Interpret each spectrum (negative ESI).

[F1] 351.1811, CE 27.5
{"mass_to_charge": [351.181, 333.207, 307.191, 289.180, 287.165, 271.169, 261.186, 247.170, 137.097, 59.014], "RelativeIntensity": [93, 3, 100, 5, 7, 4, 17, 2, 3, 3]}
Composition C19H27O6-; not identified further. (p = 1.00).
Annotated peaks: 351.181 = precursor; 307.191 = C18H27O4- loss of CO2; 289.180 = C18H25O3- loss of CH2O3; 287.165 = C18H23O3- loss of CH2O2 + H2O; 261.186 = C17H25O2- loss of C2H2O4

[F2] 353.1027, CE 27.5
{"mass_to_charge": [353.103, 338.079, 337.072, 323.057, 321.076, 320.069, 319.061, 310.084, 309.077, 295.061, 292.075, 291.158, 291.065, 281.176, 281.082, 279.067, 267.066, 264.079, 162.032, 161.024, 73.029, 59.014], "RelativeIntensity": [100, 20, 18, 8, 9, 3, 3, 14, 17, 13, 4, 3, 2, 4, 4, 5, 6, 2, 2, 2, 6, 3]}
Composition C20H17O6-; not identified further. (p = 0.99).
Annotated peaks: 353.103 = precursor; 338.079 = C19H14O6-•; 337.072 = C19H13O6- loss of CH4; 323.057 = C18H11O6- loss of C2H6; 321.076 = C19H13O5- loss of CH4O; 320.069 = C19H12O5-•; 319.061 = C19H11O5- loss of CH6O; 310.084 = C18H14O5-•; 309.077 = C18H13O5- loss of C2H4O; 295.061 = C17H11O5- loss of C3H6O; 292.075 = C18H12O4-•; 281.082 = C17H13O4- loss of C3H4O2; 279.067 = C17H11O4- loss of C3H6O2; 267.066 = C16H11O4- loss of C4H6O2; 161.024 = C9H5O3-; 73.029 = C3H5O2-; 59.014 = C2H3O2-

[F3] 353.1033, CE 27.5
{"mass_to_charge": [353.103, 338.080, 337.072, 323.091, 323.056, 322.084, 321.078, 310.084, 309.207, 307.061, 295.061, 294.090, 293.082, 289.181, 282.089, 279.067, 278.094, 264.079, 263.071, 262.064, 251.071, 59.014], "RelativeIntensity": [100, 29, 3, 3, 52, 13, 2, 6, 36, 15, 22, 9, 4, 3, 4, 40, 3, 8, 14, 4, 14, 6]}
Composition C20H17O6-; not identified further. (p = 1.00).
Annotated peaks: 353.103 = precursor; 338.080 = C19H14O6-•; 337.072 = C19H13O6- loss of CH4; 323.056 = C18H11O6- loss of C2H6; 322.084 = C19H14O5-•; 310.084 = C18H14O5-•; 307.061 = C18H11O5- loss of C2H6O; 295.061 = C17H11O5- loss of C3H6O; 294.090 = C18H14O4-•; 293.082 = C18H13O4- loss of C2H4O2; 279.067 = C17H11O4- loss of C3H6O2; 264.079 = C17H12O3-•; 263.071 = C17H11O3- loss of C3H6O3; 251.071 = C16H11O3-; 59.014 = C2H3O2-

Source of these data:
Organism listed for the study: Oryza sativa
Instrument: Q Exactive
Project: Reference metabolome of Oryza sativa, several tissues, redundant spectra removed
